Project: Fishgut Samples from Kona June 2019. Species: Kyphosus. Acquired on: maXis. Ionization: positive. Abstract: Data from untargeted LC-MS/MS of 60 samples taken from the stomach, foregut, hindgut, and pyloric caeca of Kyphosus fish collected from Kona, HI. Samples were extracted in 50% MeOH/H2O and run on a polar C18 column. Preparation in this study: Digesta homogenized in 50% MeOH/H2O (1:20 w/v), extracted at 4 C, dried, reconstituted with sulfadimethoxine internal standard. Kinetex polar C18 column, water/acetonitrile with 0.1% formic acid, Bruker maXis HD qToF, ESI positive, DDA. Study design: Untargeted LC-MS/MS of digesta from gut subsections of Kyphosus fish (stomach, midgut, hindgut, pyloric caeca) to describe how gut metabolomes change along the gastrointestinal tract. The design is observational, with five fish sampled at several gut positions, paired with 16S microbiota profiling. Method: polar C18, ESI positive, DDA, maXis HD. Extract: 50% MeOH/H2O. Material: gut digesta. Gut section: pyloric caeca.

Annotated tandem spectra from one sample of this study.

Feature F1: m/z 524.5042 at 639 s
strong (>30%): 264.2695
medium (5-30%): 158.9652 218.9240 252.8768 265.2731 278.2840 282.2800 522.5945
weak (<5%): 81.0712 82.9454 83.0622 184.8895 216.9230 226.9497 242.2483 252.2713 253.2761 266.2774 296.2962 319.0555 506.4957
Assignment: Fragments are those of a ceramide. Mass fits Cer 18:1;O2/15:0, C33H65NO3, as [M+H]+.
Peaks:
252.2713 C17H34N+
264.2695 C18H34N+
278.2840 C19H36N+
282.2800 C18H36NO+
296.2962 C19H38NO+
506.4957 C33H64NO2+ (loss of H2O)

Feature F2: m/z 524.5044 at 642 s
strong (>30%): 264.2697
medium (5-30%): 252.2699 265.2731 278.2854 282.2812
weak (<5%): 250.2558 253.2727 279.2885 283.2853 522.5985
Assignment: Level 3: Cer 18:1;O2/15:0 | C33H65NO3 | [M+H]+.
Peaks:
252.2699 C17H34N+
264.2697 C18H34N+
278.2854 C19H36N+
282.2812 C18H36NO+

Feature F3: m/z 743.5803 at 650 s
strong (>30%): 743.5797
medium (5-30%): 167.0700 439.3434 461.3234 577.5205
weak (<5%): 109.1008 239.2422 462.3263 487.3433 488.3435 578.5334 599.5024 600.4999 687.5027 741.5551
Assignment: No confident match or formula.

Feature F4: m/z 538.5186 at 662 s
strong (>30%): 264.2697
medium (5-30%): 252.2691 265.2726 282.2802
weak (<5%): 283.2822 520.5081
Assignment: Lipid: Cer 18:1;O2/16:0 (C34H67NO3, [M+H]+). Double-bond positions are not determined.
Peaks:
252.2691 C17H34N+
264.2697 C18H34N+
282.2802 C18H36NO+

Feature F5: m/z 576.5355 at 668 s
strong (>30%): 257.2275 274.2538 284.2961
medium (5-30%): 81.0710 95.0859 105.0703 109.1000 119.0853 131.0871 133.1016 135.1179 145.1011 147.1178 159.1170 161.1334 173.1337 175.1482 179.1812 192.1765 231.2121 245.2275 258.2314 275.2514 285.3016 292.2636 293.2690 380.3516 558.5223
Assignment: Ion C37H70NO3+, likely [M+H]+ of C37H69NO3; structure open.
Peaks:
81.0710 C6H9+
95.0859 C7H11+
105.0703 C8H9+
119.0853 C9H11+
131.0871 C10H11+
133.1016 C10H13+
135.1179 C10H15+
145.1011 C11H13+
147.1178 C11H15+
159.1170 C12H15+
161.1334 C12H17+
173.1337 C13H17+
175.1482 C13H19+
179.1812 C13H23+
192.1765 C13H22N+
231.2121 C17H27+
245.2275 C18H29+
257.2275 C19H29+
274.2538 C19H32N+
284.2961 C18H38NO+
292.2636 C19H34NO+

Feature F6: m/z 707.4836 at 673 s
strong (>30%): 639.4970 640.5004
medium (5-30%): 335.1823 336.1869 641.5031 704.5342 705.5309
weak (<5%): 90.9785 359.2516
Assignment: Unknown.

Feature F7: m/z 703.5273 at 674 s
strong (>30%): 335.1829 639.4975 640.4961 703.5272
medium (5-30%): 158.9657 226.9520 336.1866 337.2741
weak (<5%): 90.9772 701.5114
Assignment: Unassigned.

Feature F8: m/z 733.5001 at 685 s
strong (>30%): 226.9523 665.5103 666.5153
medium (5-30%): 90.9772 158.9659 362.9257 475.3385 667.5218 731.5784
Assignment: Unknown.

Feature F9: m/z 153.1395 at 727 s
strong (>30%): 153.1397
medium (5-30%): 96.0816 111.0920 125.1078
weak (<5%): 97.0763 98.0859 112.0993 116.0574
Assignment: Composition C9H17N2+; not identified further.
Peaks:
96.0816 C6H10N+ (loss of C3H7N)
97.0763 C5H9N2+ (loss of C4H8)
111.0920 C6H11N2+ (loss of C3H6)
125.1078 C7H13N2+ (loss of C2H4)
153.1397 precursor
